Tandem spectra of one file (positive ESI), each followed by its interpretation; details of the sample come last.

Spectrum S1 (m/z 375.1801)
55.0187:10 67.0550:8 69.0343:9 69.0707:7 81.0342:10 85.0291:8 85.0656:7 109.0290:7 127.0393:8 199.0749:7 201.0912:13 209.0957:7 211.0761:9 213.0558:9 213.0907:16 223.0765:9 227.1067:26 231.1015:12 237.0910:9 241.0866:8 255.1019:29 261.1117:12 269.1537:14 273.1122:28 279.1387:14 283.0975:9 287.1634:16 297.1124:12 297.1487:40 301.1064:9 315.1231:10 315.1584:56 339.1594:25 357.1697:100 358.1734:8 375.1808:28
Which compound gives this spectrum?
Peaks explained: 357.1697 C21H25O5+, 297.1487 C19H21O3+, 255.1019 C16H15O3+. C21H27O6+; most likely C21H26O6 as [M+H]+. No structure assigned. Energy setting: 27.5.

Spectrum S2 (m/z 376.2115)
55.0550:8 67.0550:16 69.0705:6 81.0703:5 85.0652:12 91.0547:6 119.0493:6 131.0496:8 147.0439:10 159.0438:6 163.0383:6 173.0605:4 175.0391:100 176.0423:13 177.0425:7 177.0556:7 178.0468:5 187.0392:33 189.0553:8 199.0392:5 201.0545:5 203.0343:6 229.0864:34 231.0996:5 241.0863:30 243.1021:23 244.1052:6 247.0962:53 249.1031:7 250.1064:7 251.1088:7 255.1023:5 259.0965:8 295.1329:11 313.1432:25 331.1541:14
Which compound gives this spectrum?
Assigned ions: 247.0962 C14H15O4+, 175.0391 C10H7O3+. C21H30NO5+; most likely C21H26O5 as [M+NH4]+. No structure assigned. Likely class: Coumarins and derivatives. Energy setting: 27.5.

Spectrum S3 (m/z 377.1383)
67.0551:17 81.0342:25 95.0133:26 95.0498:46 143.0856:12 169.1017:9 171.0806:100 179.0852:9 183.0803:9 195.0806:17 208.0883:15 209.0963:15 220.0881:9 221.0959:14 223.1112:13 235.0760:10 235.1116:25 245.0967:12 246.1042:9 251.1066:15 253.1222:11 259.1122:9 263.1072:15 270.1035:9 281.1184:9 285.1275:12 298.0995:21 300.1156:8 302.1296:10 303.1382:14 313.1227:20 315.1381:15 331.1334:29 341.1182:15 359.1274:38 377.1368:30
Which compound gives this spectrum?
Assigned ions: 359.1274 C23H19O4+, 331.1334 C22H19O3+, 171.0806 C12H11O+, 95.0498 C6H7O+, 95.0133 C5H3O2+, 81.0342 C5H5O+. The ion is C23H21O5+. Energy setting: 27.5.

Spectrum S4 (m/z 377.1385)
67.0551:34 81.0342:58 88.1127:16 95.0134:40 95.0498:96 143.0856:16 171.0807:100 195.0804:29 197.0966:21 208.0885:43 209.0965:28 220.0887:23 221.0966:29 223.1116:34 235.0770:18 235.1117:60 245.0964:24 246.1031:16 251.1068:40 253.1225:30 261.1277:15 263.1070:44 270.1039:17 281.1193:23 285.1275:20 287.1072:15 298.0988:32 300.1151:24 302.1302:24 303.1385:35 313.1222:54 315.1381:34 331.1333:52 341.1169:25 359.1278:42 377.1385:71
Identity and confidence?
Fragments: 331.1333 C22H19O3+, 313.1222 C22H17O2+, 235.1117 C17H15O+, 171.0807 C12H11O+, 95.0498 C6H7O+, 81.0342 C5H5O+. The ion is C23H21O5+. Energy setting: 27.5.

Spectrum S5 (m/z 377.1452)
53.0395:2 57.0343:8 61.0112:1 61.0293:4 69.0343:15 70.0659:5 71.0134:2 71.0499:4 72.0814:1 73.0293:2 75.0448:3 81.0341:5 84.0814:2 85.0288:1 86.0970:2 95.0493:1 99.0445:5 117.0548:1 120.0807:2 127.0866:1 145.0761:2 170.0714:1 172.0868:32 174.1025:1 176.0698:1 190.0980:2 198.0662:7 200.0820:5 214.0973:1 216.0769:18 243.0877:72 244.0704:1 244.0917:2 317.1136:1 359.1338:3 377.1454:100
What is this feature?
Fragments: 243.0877 C12H11N4O2+, 216.0769 C11H10N3O2+, 172.0868 C10H10N3+. Neutral formula C17H20N4O6 ([M+H]+); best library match Riboflavin, SMILES Cc1cc2nc3c(=O)[nH]c(=O)nc-3n(CC(O)C(O)C(O)CO)c2cc1C. Compound class: Organoheterocyclic compounds / Pteridines and derivatives. Energy setting: 27.5.

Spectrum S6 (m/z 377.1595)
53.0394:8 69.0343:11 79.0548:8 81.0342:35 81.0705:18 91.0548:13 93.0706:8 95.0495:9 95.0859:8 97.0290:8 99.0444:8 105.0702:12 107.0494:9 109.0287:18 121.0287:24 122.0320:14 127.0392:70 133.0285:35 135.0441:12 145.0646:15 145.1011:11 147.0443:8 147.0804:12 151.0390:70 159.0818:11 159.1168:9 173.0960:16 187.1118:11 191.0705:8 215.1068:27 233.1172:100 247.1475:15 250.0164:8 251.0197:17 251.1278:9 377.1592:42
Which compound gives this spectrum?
Peaks explained: 233.1172 C14H17O3+, 215.1068 C14H15O2+, 151.0390 C8H7O3+, 133.0285 C8H5O2+, 127.0392 C6H7O3+, 81.0342 C5H5O+. The ion is C20H25O7+. Energy setting: 27.5.

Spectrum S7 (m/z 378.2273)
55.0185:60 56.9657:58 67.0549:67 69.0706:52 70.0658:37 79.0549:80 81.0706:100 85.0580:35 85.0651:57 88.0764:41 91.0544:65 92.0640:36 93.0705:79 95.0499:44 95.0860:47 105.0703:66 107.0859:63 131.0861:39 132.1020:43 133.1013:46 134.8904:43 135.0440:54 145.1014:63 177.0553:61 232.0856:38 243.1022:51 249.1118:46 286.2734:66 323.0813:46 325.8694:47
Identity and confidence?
Assigned ions: 81.0706 C6H9+, 79.0549 C6H7+. The ion is C21H32NO5+. Energy setting: 27.5.

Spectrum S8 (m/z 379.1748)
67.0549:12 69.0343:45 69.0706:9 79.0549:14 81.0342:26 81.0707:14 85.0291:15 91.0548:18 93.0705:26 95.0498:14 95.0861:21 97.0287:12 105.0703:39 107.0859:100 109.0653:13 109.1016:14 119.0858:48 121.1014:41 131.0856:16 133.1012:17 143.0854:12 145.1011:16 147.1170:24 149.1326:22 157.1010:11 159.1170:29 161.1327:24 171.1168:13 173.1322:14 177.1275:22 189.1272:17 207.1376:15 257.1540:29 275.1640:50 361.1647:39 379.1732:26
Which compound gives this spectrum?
Fragment formulas: 361.1647 C20H25O6+, 275.1640 C17H23O3+, 121.1014 C9H13+, 119.0858 C9H11+, 107.0859 C8H11+, 69.0343 C4H5O+. The ion is C20H27O7+. Energy setting: 27.5.

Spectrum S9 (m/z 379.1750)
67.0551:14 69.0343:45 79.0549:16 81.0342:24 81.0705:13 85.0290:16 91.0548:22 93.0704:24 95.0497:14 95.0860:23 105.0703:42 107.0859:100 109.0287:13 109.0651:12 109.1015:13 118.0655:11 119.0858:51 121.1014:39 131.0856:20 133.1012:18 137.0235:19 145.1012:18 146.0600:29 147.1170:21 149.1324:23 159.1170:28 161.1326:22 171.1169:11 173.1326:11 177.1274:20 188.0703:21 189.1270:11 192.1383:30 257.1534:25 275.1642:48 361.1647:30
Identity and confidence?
The ion is C20H27O7+. Energy setting: 27.5.

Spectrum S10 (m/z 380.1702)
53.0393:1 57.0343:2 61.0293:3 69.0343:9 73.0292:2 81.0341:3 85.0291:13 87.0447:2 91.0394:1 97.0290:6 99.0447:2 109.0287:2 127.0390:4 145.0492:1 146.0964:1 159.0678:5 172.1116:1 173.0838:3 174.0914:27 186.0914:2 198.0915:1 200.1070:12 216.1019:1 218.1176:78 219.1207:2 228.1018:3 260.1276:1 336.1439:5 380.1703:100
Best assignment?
Peaks explained: 218.1176 C13H16NO2+, 200.1070 C13H14NO+, 174.0914 C11H12NO+, 85.0291 C4H5O2+. C19H26NO7+; most likely C19H25NO7 as [M+H]+. No structure assigned. Energy setting: 27.5.

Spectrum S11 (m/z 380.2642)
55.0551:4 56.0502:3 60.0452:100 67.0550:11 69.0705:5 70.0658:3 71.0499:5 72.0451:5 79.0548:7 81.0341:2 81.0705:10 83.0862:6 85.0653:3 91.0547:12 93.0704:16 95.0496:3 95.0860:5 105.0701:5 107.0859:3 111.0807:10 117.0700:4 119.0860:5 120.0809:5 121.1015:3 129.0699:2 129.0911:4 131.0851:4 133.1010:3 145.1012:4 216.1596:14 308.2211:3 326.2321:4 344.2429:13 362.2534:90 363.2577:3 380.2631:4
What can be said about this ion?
C18H38NO7+; most likely C18H37NO7 as [M+H]+. No structure assigned. Likely class: Pyrrolidines. Energy setting: 27.5.

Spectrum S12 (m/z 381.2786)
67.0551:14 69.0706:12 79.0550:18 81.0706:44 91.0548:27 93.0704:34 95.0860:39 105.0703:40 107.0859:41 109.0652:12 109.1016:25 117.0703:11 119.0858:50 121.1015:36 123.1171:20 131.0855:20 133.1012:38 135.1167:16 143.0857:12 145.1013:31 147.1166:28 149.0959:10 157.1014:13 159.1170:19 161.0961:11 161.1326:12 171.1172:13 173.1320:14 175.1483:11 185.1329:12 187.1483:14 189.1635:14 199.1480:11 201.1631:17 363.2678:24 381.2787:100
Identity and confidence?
Fragments: 133.1012 C10H13+, 119.0858 C9H11+, 107.0859 C8H11+, 105.0703 C8H9+, 95.0860 C7H11+, 81.0706 C6H9+. The ion is C26H37O2+. Energy setting: 27.5.

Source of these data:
Species named by the depositors: Citrus trifoliata
Acquired on: Q Exactive
Data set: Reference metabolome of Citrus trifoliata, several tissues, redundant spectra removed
